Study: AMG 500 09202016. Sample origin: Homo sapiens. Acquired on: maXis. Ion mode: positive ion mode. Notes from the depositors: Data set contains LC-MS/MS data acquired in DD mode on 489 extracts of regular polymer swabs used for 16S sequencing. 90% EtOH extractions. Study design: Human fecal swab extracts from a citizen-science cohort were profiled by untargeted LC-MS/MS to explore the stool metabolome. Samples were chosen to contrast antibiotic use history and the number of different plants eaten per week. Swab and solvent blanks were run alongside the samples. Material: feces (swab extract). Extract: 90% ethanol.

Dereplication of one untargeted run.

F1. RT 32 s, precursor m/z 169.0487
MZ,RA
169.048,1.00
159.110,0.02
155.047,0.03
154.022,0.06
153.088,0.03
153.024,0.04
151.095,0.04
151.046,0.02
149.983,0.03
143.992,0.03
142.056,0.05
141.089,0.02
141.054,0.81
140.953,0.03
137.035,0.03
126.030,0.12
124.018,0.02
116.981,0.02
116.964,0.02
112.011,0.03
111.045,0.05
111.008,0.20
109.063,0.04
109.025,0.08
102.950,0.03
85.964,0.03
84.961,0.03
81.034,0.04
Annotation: Ion C8H9O4+, likely [M+H]+ of C8H8O4; structure open. Estimated probability 0.98.
Structure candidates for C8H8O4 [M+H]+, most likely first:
2,6-Dimethoxyquinone, COC1=CC(=O)C=C(OC)C1=O 26%
3-hydroxy-4-methoxy-6-oxocyclohexa-2,4-diene-1-carbaldehyde, COC1=CC(=O)C(C=O)C=C1O 8%
not listed 66%

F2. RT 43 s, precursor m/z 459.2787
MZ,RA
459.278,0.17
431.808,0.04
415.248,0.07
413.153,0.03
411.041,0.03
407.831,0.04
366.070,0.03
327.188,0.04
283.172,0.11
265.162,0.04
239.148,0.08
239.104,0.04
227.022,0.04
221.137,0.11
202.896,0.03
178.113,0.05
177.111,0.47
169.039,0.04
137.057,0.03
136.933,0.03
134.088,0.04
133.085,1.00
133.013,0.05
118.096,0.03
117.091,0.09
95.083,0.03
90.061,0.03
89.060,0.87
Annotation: [M+H]+ of C20H42O11. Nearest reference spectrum decaethylene glycol, OCCOCCOCCOCCOCCOCCOCCOCCOCCOCCO; the fit is partial, so an isomer is as likely.

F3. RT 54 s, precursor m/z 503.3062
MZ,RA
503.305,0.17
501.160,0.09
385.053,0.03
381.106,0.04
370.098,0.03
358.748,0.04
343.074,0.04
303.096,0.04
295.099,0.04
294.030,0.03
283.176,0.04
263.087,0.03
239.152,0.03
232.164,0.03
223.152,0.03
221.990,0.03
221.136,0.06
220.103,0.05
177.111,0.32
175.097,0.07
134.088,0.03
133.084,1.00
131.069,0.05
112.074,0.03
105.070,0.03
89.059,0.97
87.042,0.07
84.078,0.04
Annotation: undecaethylene glycol, OCCOCCOCCOCCOCCOCCOCCOCCOCCOCCOCCO; C22H46O12, [M+H]+. No standard was run. Class: Organooxygen compounds. Estimated probability 0.92.
Structure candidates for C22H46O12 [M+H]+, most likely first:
undecaethylene glycol, OCCOCCOCCOCCOCCOCCOCCOCCOCCOCCOCCO 92%
not listed 8%

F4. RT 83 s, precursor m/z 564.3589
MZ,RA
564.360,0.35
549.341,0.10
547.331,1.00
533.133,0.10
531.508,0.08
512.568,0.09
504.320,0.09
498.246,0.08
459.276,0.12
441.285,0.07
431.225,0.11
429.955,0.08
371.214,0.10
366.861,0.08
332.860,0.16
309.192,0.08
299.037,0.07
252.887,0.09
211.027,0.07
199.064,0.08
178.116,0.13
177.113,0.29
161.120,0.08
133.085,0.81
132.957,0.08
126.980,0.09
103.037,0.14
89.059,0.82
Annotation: Ion formula C24H54NO13+; adduct and structure open. Class: Organooxygen compounds. Estimated probability 0.98.

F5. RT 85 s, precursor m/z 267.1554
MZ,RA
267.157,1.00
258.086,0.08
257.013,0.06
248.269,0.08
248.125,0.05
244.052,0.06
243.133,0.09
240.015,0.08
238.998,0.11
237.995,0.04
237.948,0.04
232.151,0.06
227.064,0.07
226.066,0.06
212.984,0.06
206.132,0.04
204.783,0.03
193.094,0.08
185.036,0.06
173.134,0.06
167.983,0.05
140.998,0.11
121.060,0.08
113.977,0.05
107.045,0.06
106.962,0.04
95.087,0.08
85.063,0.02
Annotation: No annotation.

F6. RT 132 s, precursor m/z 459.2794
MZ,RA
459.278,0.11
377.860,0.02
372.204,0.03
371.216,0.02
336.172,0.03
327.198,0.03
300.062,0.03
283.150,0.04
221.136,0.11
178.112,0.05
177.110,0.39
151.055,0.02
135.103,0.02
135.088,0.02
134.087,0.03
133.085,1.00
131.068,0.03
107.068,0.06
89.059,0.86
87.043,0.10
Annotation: Formula C20H42O11, ion [M+H]+. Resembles decaethylene glycol (OCCOCCOCCOCCOCCOCCOCCOCCOCCOCCO) but not peak for peak; possibly an isomer. Belongs to Organic oxygen compounds > Organooxygen compounds.

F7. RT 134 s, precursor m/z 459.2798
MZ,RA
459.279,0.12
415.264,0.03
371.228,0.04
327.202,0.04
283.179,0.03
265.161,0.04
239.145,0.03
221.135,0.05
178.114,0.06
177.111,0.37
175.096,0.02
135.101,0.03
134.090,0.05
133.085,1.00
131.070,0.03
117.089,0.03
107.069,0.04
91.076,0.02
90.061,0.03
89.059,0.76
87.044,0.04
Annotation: Level 3: C20H42O11 | [M+H]+ | decaethylene glycol or isomer | OCCOCCOCCOCCOCCOCCOCCOCCOCCOCCO

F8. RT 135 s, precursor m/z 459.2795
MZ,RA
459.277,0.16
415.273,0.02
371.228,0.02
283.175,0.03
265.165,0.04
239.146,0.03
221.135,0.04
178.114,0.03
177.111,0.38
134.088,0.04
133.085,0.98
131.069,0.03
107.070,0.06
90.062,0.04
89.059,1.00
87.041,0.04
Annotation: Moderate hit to decaethylene glycol, C(COCCOCCOCCOCCO)OCCOCCOCCOCCOCCO; C20H42O11 as [M+H]+. The formula is firmer than the structure. Class: Organooxygen compounds.

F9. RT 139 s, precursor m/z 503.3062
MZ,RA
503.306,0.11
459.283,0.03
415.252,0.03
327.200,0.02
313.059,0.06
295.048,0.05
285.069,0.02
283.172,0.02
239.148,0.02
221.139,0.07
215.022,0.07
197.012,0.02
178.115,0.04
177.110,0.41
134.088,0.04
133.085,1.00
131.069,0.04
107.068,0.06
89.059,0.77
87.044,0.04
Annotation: [M+H]+, C22H46O12, OCCOCCOCCOCCOCCOCCOCCOCCOCCOCCOCCO, undecaethylene glycol [level 2] No standard was run, so an isomer is possible.

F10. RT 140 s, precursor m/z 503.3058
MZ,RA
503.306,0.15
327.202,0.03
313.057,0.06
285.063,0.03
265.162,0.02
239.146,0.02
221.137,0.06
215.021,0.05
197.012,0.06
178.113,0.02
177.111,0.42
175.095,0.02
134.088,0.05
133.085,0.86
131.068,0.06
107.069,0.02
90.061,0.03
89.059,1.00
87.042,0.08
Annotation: [M+H]+ of undecaethylene glycol (C22H46O12); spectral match. C(COCCOCCOCCOCCOCCOCCOCCOCCO)OCCOCCO

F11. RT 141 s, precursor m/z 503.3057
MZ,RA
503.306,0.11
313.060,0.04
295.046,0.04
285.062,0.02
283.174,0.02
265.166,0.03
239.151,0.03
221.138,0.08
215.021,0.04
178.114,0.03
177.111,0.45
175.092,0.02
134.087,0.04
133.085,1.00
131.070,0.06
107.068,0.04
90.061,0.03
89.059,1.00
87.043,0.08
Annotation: Neutral formula C22H46O12 ([M+H]+); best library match undecaethylene glycol, SMILES OCCOCCOCCOCCOCCOCCOCCOCCOCCOCCOCCO.

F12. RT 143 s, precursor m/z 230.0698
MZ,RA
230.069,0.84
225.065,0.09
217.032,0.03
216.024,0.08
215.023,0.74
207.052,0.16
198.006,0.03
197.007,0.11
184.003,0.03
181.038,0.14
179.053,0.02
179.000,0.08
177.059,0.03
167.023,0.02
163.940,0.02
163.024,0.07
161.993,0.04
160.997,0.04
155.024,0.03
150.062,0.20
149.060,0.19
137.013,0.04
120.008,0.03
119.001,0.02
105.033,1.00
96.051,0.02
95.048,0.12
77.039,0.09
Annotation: No confident match or formula.

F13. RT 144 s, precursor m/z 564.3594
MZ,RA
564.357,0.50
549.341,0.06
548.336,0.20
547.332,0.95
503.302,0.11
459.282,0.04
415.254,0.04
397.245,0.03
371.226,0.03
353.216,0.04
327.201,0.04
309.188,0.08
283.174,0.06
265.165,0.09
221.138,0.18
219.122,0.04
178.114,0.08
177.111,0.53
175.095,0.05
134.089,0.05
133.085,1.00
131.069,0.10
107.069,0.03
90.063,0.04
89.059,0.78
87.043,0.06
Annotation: dodecaethylene glycol, OCCOCCOCCOCCOCCOCCOCCOCCOCCOCCOCCOCCO; C24H50O13, [M+NH4]+. No standard was run. Estimated probability 0.97.
Structure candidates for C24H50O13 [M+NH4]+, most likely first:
dodecaethylene glycol, OCCOCCOCCOCCOCCOCCOCCOCCOCCOCCOCCOCCO 97%
not listed 3%

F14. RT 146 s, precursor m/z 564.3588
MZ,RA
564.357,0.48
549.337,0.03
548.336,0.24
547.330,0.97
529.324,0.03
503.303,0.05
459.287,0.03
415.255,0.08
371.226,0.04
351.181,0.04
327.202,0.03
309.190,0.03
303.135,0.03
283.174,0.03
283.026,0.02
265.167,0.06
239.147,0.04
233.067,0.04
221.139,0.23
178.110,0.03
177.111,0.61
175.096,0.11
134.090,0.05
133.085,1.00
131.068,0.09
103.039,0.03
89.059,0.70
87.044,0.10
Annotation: Ion formula C24H54NO13+; adduct and structure open. Class: Organooxygen compounds. Estimated probability 1.00.

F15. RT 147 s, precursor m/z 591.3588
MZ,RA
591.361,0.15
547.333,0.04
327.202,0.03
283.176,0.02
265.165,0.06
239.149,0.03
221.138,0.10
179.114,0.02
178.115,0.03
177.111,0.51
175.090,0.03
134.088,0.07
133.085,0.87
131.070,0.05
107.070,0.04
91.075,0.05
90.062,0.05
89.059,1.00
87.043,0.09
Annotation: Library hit: HO-PEG13-OH; C26H54O14; [M+H]+; C(COCCOCCOCCOCCOCCOCCOCCO)OCCOCCOCCOCCOCCO. Stereochemistry is not determined.

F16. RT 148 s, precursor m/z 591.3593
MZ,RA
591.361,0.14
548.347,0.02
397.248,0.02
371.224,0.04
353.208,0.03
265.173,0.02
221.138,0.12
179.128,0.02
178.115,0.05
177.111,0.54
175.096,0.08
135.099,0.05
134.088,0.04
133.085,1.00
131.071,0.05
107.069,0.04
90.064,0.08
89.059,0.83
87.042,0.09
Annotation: Level 3: C26H54O14 | [M+H]+ | HO-PEG13-OH or isomer | C(COCCO)OCCOCCOCCOCCOCCOCCOCCOCCOCCOCCOCCO

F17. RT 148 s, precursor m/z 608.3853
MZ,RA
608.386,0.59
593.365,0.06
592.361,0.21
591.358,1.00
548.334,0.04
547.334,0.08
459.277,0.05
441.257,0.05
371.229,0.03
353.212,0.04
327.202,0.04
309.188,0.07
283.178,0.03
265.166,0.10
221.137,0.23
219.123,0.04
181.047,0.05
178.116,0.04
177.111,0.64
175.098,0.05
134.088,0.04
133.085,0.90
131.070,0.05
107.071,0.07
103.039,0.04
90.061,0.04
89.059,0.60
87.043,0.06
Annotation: Formula only (level 4): C26H54O14, [M+NH4]+.

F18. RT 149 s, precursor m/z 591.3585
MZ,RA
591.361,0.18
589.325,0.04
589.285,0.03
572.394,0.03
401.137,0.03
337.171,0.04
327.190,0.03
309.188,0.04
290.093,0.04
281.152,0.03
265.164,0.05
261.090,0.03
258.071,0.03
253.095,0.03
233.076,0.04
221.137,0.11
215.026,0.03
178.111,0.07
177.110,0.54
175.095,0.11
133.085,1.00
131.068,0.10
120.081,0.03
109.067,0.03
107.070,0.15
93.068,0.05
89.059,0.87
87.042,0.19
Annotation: HO-PEG13-OH, OCCOCCOCCOCCOCCOCCOCCOCCOCCOCCOCCOCCOCCO; C26H54O14, [M+H]+. No standard was run. Class: Organooxygen compounds. Estimated probability 0.92.
Structure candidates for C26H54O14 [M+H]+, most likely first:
HO-PEG13-OH, OCCOCCOCCOCCOCCOCCOCCOCCOCCOCCOCCOCCOCCO 92%
not listed 8%

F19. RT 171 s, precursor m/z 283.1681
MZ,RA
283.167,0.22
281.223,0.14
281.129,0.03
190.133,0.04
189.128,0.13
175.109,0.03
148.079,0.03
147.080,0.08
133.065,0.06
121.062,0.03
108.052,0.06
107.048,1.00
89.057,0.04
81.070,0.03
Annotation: Ion formula C19H23O2+; adduct and structure open. Estimated probability 0.97.
Structure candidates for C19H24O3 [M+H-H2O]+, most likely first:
Centrolobol, Oc1ccc(CCCCC(O)CCc2ccc(O)cc2)cc1 12%
not listed 88%

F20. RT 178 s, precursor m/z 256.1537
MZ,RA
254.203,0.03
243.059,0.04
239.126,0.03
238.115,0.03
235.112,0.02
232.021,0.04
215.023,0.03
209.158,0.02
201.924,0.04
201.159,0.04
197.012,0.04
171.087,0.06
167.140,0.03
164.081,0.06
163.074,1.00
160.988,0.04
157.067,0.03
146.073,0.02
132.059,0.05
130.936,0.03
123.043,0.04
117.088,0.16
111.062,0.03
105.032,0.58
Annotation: Ion C13H22NO4+, likely [M+NH4]+ of C13H18O4; structure open. Class: Benzene and substituted derivatives. Estimated probability 0.96.
Structure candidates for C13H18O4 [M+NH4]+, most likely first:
1-(2-hydroxypropoxy)propan-2-yl benzoate, CC(O)COCC(C)OC(=O)c1ccccc1 28%
1-(1-hydroxypropan-2-yloxy)propan-2-yl benzoate, CC(CO)OCC(C)OC(=O)c1ccccc1 9%
2-(2-hydroxypropoxy)propyl benzoate, CC(O)COC(C)COC(=O)c1ccccc1 7%
2-(1-hydroxypropan-2-yloxy)propyl benzoate, CC(CO)OC(C)COC(=O)c1ccccc1 3%
not listed 53%

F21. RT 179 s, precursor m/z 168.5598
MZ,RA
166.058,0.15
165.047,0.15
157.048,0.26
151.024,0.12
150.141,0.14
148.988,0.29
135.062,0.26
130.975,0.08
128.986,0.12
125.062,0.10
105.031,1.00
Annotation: No annotation.

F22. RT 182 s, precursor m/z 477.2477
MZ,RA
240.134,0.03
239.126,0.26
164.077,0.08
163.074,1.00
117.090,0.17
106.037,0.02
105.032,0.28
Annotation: Ion formula C26H37O8+; adduct and structure open. Class: Benzene and substituted derivatives. Estimated probability 0.99.
Structure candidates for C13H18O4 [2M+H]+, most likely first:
1-(2-hydroxypropoxy)propan-2-yl benzoate, CC(O)COCC(C)OC(=O)c1ccccc1 30%
3-(3-hydroxypropoxy)propyl benzoate, O=C(OCCCOCCCO)c1ccccc1 12%
1-(1-hydroxypropan-2-yloxy)propan-2-yl benzoate, CC(CO)OCC(C)OC(=O)c1ccccc1 8%
2-(2-hydroxypropoxy)propyl benzoate, CC(O)COC(C)COC(=O)c1ccccc1 7%
not listed 43%
